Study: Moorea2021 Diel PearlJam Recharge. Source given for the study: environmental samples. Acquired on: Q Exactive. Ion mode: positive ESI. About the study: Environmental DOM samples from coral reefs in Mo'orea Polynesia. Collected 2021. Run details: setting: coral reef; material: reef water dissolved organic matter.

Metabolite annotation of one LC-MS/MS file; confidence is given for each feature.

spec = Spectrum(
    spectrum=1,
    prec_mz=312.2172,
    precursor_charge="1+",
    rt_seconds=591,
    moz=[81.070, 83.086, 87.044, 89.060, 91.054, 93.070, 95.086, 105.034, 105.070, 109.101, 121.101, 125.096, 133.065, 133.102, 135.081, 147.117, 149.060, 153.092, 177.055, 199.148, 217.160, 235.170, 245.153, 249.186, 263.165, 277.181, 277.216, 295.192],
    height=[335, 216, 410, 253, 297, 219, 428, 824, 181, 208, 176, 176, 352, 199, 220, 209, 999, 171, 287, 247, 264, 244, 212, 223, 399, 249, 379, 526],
    ann=["C6H9+", "C6H11+", "C4H7O2+", "", "C7H7+", "C7H9+", "C7H11+", "C7H5O+", "C8H9+", "C8H13+", "C9H13+", "C8H13O+", "C9H9O+", "C10H13+", "C9H11O+", "C11H15+", "C9H9O2+", "C9H13O2+", "", "C15H19+", "C15H21O+", "C15H23O2+", "C16H21O2+", "C16H25O2+", "C16H23O3+", "C17H25O3+", "", "C17H27O4+"]
)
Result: Likely formula C17H26O4 ([M+NH4]+, ion C17H30NO4+).

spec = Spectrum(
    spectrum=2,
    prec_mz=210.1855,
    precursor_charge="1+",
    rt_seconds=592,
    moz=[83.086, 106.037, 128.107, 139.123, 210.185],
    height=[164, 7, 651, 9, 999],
    ann=["C6H11+", "", "C7H14NO+", "", "C13H24NO+ (precursor)"]
)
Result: Likely formula C13H23NO ([M+H]+, ion C13H24NO+).

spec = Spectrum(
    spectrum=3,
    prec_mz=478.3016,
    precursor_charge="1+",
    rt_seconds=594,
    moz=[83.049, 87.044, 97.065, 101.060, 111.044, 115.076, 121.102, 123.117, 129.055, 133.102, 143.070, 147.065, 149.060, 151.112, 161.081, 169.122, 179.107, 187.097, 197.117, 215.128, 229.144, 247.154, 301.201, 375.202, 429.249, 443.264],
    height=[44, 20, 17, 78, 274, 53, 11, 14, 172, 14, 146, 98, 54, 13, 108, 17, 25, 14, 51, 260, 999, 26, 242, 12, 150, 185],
    ann=["C5H7O+", "", "", "C5H9O2+", "C6H7O2+", "C6H11O2+", "", "", "C6H9O3+", "", "C7H11O3+", "C6H11O4+", "C9H9O2+", "", "C7H13O4+", "", "", "", "C11H17O3+", "C11H19O4+", "C12H21O4+", "", "C16H29O5+", "", "C22H37O8+", "C23H39O8+"]
)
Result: Likely formula C23H40O9 ([M+NH4]+, ion C23H44NO9+).

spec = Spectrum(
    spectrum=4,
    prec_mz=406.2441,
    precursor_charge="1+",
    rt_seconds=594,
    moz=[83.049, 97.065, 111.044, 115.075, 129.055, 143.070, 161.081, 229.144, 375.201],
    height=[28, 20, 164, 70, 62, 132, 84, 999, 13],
    ann=["", "", "C6H7O2+", "C6H11O2+", "C6H9O3+", "C7H11O3+", "C7H13O4+", "C12H21O4+", ""]
)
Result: Likely formula C19H32O8 ([M+NH4]+, ion C19H36NO8+).
Structure candidates for C19H32O8 [M+NH4]+, most likely first: COC(=O)CCCCC(=O)OCC(C)(C)COC(=O)CCCCC(=O)OC (in silico), p=12%; other, p=88%

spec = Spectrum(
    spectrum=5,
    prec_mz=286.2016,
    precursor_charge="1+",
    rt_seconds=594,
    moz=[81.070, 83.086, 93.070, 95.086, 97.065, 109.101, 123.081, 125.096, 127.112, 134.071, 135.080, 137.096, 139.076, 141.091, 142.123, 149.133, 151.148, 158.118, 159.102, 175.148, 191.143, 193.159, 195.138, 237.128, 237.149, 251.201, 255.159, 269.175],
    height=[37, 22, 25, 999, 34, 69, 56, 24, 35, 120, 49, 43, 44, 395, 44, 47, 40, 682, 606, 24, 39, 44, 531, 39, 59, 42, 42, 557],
    ann=["", "", "", "C7H11+", "", "C8H13+", "C8H11O+", "", "", "", "C9H11O+", "C9H13O+", "C8H11O2+", "C8H13O2+", "", "C11H17+", "", "C8H16NO2+", "C8H15O3+", "", "", "C13H21O+", "C12H19O2+", "", "C14H21O3+", "", "C14H23O4+", "C15H25O4+"]
)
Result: Ion formula C15H28NO4+; adduct and structure open.

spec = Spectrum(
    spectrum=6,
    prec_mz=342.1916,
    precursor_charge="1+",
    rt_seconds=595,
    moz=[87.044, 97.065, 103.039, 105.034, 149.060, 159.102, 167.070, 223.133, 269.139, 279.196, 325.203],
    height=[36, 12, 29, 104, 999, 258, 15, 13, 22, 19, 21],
    ann=["", "", "", "C7H5O+", "C9H9O2+", "C8H15O3+", "", "", "", "", ""]
)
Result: Likely formula C17H24O6 ([M+NH4]+, ion C17H28NO6+). Likely class: Benzene and substituted derivatives.

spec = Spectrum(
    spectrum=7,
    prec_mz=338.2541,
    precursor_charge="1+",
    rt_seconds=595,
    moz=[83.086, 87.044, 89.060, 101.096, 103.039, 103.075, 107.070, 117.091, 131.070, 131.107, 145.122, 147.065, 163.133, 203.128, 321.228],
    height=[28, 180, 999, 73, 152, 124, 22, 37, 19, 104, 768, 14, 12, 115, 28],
    ann=["", "C4H7O2+", "C4H9O2+", "C6H13O+", "C4H7O3+", "C5H11O2+", "", "", "", "C7H15O2+", "C8H17O2+", "", "", "", ""]
)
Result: Likely formula C16H32O6 ([M+NH4]+, ion C16H36NO6+).
Structure candidates for C16H32O6 [M+NH4]+, most likely first: 2-(2-butoxyethoxy)ethyl 2-(2-butoxyethoxy)acetate, CCCCOCCOCCOC(=O)COCCOCCCC, p=46%; other, p=54%

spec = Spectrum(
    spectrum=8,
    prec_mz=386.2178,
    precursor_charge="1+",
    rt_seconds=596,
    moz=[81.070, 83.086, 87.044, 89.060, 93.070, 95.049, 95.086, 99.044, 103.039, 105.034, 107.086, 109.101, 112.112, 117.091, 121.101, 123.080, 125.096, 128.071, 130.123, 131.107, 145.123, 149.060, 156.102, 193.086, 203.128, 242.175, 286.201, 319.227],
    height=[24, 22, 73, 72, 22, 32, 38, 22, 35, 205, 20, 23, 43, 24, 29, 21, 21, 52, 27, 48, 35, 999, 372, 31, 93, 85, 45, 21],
    ann=["", "", "C4H7O2+", "C4H9O2+", "", "", "", "", "", "C7H5O+", "", "", "", "", "", "", "", "", "", "C7H15O2+", "", "C9H9O2+", "C8H14NO2+", "", "C10H19O4+", "C13H24NO3+", "C15H28NO4+", ""]
)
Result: Ion formula C19H32NO7+; adduct and structure open. Likely class: Benzene and substituted derivatives.

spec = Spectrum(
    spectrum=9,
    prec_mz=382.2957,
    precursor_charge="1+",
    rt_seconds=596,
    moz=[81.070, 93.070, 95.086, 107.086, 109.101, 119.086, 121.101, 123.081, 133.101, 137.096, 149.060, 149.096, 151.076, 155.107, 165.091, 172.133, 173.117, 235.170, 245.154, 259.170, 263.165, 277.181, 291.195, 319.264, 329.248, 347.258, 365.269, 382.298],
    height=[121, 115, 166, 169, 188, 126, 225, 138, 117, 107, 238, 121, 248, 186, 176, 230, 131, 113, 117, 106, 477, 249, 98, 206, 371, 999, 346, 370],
    ann=["C6H9+", "C7H9+", "C7H11+", "C8H11+", "C8H13+", "C9H11+", "C9H13+", "C8H11O+", "C10H13+", "C9H13O+", "C9H9O2+", "C10H13O+", "C9H11O2+", "C9H15O2+", "C10H13O2+", "C9H18NO2+", "C9H17O3+", "C15H23O2+", "", "", "", "", "", "C21H35O2+", "C22H33O2+", "C22H35O3+", "C22H37O4+", "C22H40NO4+ (precursor)"]
)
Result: Ion formula C22H40NO4+; adduct and structure open.

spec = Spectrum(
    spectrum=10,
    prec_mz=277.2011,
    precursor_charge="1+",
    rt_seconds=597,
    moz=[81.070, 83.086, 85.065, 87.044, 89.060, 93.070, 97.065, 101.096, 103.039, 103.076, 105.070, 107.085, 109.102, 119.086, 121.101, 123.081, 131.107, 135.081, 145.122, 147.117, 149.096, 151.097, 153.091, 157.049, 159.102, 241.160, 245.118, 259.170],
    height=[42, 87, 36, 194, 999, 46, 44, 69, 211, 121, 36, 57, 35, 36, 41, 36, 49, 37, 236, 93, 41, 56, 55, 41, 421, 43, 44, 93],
    ann=["C6H9+", "C6H11+", "", "C4H7O2+", "C4H9O2+", "C7H9+", "C6H9O+", "C6H13O+", "C4H7O3+", "C5H11O2+", "", "C8H11+", "", "", "C9H13+", "", "C7H15O2+", "", "C8H17O2+", "C11H15+", "C10H13O+", "C6H15O4+", "", "", "C8H15O3+", "", "", ""]
)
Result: Likely formula C14H28O5 ([M+H]+, ion C14H29O5+).
Structure candidates for C14H28O5 [M+H]+, most likely first: butyl 2-[2-(2-butoxyethoxy)ethoxy]acetate, CCCCOCCOCCOCC(=O)OCCCC, p=11%; other, p=89%

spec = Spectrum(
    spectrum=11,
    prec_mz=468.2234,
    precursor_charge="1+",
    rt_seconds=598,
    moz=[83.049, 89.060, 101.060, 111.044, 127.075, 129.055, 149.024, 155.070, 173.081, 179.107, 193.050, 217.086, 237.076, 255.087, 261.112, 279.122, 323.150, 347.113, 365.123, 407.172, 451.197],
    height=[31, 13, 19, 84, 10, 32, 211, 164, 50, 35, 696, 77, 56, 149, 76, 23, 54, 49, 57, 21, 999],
    ann=["", "", "", "C6H7O2+", "", "", "C8H5O3+", "C8H11O3+", "C8H13O4+", "", "C10H9O4+", "C13H13O3+", "C12H13O5+", "C12H15O6+", "C15H17O4+", "", "C17H23O6+", "", "C18H21O8+", "", "C23H31O9+"]
)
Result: Likely formula C23H30O9 ([M+NH4]+, ion C23H34NO9+). Likely class: Carboxylic acids and derivatives.

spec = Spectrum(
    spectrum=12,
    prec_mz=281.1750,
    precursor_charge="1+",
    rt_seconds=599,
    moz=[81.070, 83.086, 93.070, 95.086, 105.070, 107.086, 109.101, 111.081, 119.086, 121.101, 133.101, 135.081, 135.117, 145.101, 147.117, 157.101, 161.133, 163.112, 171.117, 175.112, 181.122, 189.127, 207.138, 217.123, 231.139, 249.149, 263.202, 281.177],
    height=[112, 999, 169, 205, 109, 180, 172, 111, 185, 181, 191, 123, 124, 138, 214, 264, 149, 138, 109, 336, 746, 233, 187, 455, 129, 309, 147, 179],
    ann=["C6H9+", "C6H11+", "C7H9+", "C7H11+", "C8H9+", "C8H11+", "C8H13+", "C7H11O+", "C9H11+", "C9H13+", "C10H13+", "C9H11O+", "C10H15+", "C11H13+", "C11H15+", "", "C12H17+", "C11H15O+", "C13H15+", "C12H15O+", "C11H17O2+", "C13H17O+", "C13H19O2+", "C14H17O2+", "C15H19O2+", "C15H21O3+", "", "C16H25O4+ (precursor)"]
)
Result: Ion formula C16H25O4+; adduct and structure open.

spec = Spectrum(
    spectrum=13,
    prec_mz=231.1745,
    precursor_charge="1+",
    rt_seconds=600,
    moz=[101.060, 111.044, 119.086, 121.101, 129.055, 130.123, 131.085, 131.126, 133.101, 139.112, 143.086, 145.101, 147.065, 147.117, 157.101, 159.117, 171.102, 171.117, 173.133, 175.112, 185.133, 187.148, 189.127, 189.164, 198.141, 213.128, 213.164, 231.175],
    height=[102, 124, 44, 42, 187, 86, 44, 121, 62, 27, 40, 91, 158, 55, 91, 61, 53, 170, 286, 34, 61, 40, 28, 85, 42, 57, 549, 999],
    ann=["", "", "C9H11+", "C9H13+", "", "", "C10H11+", "", "C10H13+", "C9H15O+", "C11H11+", "C11H13+", "", "C11H15+", "C12H13+", "C12H15+", "", "C13H15+", "C13H17+", "C12H15O+", "C14H17+", "C14H19+", "C13H17O+", "C14H21+", "", "", "C16H21+", "C16H23O+ (precursor)"]
)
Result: Ion formula C16H23O+; adduct and structure open.

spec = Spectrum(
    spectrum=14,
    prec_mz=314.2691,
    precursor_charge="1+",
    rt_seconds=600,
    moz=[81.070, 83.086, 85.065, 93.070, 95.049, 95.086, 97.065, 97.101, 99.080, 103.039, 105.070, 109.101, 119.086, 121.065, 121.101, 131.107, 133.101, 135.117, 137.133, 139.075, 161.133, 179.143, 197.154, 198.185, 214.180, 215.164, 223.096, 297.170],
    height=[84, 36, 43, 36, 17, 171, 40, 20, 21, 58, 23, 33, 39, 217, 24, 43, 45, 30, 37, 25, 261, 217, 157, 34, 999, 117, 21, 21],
    ann=["C6H9+", "", "C5H9O+", "", "", "C7H11+", "", "", "", "C4H7O3+", "", "", "", "C8H9O+", "", "C7H15O2+", "C10H13+", "", "", "", "C12H17+", "", "C12H21O2+", "", "C12H24NO2+", "C12H23O3+", "", ""]
)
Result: Ion formula C18H36NO3+; adduct and structure open.

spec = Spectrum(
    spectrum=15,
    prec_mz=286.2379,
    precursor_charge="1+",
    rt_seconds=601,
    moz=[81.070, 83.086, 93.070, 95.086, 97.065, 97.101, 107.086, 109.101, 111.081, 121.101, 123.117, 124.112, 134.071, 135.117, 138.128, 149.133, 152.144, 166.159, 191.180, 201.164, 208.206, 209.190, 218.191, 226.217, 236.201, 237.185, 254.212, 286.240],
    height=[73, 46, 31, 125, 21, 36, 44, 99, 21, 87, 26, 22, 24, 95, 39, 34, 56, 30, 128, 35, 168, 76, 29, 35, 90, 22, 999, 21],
    ann=["C6H9+", "C6H11+", "", "C7H11+", "", "", "C8H11+", "C8H13+", "", "C9H13+", "", "", "", "C10H15+", "", "", "C10H18N+", "", "C14H23+", "", "C14H26N+", "C14H25O+", "", "", "C15H26NO+", "", "C15H28NO2+", "C16H32NO3+ (precursor)"]
)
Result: Ion formula C16H32NO3+; adduct and structure open.

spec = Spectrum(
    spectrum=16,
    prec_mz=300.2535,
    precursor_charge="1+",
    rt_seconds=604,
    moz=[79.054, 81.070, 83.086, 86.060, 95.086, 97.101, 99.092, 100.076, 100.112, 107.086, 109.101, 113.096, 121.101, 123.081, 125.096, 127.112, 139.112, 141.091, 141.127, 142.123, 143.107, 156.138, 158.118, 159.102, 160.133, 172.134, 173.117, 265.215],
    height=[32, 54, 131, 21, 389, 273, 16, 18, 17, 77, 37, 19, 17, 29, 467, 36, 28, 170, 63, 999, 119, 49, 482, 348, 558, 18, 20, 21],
    ann=["", "C6H9+", "C6H11+", "", "C7H11+", "C7H13+", "", "", "", "C8H11+", "", "", "", "", "C8H13O+", "", "", "C8H13O2+", "C9H17O+", "C8H16NO+", "C8H15O2+", "C9H18NO+", "C8H16NO2+", "C8H15O3+", "C8H18NO2+", "", "", ""]
)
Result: Ion formula C17H34NO3+; adduct and structure open.

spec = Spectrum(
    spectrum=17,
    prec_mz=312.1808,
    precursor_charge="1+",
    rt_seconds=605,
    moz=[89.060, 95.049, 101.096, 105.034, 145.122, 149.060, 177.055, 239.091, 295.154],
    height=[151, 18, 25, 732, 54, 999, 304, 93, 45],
    ann=["C4H9O2+", "", "", "C7H5O+", "C8H17O2+", "C9H9O2+", "", "C12H15O5+", "C16H23O5+"]
)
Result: Ion formula C16H26NO5+; adduct and structure open. Likely class: Benzene and substituted derivatives.

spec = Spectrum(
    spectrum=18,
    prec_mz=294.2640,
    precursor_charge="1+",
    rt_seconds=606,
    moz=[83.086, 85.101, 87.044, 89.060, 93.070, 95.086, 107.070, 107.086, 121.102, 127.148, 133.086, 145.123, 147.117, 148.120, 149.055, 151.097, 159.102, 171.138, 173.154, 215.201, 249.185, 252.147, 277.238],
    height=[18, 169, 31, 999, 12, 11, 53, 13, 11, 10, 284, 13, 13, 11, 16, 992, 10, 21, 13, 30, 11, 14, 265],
    ann=["", "C6H13+", "", "", "", "", "C4H11O3+", "", "", "", "", "", "", "", "", "C6H15O4+", "", "", "", "", "", "", "C15H33O4+"]
)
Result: Likely formula C15H32O4 ([M+NH4]+, ion C15H36NO4+). Likely class: Organooxygen compounds.
Structure candidates for C15H32O4 [M+NH4]+, most likely first: 2-[2-(2-nonoxyethoxy)ethoxy]ethanol, CCCCCCCCCOCCOCCOCCO, p=45%; 2-[2-[2-(7-methyloctoxy)ethoxy]ethoxy]ethanol, CC(C)CCCCCCOCCOCCOCCO, p=4%; other, p=51%

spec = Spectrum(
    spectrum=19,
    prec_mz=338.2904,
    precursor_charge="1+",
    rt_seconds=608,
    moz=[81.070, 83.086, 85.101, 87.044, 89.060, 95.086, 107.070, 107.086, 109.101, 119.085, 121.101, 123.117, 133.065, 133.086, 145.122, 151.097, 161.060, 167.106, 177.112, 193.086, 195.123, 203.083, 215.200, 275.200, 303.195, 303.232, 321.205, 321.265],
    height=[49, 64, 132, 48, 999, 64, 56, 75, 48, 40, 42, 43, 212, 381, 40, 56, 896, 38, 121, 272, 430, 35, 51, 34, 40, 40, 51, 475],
    ann=["C6H9+", "C6H11+", "C6H13+", "C4H7O2+", "", "C7H11+", "C4H11O3+", "C8H11+", "C8H13+", "C9H11+", "C9H13+", "C9H15+", "", "", "C8H17O2+", "C6H15O4+", "", "", "", "", "C8H19O5+", "", "", "", "", "", "", "C17H37O5+"]
)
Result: Likely formula C17H36O5 ([M+NH4]+, ion C17H40NO5+). Likely class: Organooxygen compounds.
Structure candidates for C17H36O5 [M+NH4]+, most likely first: 2-[2-[2-(2-nonoxyethoxy)ethoxy]ethoxy]ethanol, CCCCCCCCCOCCOCCOCCOCCO, p=33%; 2-[2-[2-[2-(7-methyloctoxy)ethoxy]ethoxy]ethoxy]ethanol, CC(C)CCCCCCOCCOCCOCCOCCO, p=6%; other, p=61%

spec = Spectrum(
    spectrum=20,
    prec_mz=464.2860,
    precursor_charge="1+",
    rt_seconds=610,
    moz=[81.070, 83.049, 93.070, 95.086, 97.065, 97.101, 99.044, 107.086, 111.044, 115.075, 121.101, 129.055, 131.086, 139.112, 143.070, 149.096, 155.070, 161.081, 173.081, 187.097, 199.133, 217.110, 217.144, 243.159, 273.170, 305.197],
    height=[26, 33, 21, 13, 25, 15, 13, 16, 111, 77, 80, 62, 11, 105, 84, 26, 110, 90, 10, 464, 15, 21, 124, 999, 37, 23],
    ann=["", "", "", "", "", "", "", "", "C6H7O2+", "C6H11O2+", "C9H13+", "C6H9O3+", "", "C9H15O+", "C7H11O3+", "", "C8H11O3+", "C7H13O4+", "", "C9H15O4+", "", "", "C11H21O4+", "C13H23O4+", "", ""]
)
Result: Likely formula C22H38O9 ([M+NH4]+, ion C22H42NO9+).

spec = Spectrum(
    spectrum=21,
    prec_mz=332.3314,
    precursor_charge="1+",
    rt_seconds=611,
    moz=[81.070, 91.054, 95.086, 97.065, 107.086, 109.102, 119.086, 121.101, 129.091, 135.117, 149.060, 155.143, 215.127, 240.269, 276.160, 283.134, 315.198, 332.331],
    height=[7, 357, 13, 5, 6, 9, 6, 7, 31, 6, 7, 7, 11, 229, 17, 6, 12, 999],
    ann=["", "C7H7+", "", "", "", "", "", "", "", "", "", "", "", "C16H34N+", "", "", "", "C23H42N+ (precursor)"]
)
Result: Benzyl-dimethyl-tetradecylammonium, CCCCCCCCCCCCCC[N+](C)(C)Cc1ccccc1 or a close isomer (C23H42N, [M]+). Likely class: Benzene and substituted derivatives.
Structure candidates for C23H42N [M]+, most likely first: Benzyl-dimethyl-tetradecylammonium, CCCCCCCCCCCCCC[N+](C)(C)Cc1ccccc1, p=96%; other, p=4%

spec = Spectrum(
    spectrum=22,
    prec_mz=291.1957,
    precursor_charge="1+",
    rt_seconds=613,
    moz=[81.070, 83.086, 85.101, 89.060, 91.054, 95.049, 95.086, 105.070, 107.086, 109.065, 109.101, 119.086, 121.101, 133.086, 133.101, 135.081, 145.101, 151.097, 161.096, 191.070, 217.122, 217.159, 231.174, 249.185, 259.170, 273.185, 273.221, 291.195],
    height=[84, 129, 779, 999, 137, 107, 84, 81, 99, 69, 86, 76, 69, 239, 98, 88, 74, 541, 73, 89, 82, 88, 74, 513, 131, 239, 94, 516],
    ann=["C6H9+", "C6H11+", "C6H13+", "", "C7H7+", "C6H7O+", "C7H11+", "C8H9+", "C8H11+", "C7H9O+", "C8H13+", "C9H11+", "C9H13+", "", "C10H13+", "C9H11O+", "C11H13+", "", "C11H13O+", "C11H11O3+", "C14H17O2+", "C15H21O+", "C16H23O+", "C16H25O2+", "C17H23O2+", "C18H25O2+", "", "C18H27O3+ (precursor)"]
)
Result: Likely formula C18H26O3 ([M+H]+, ion C18H27O3+).
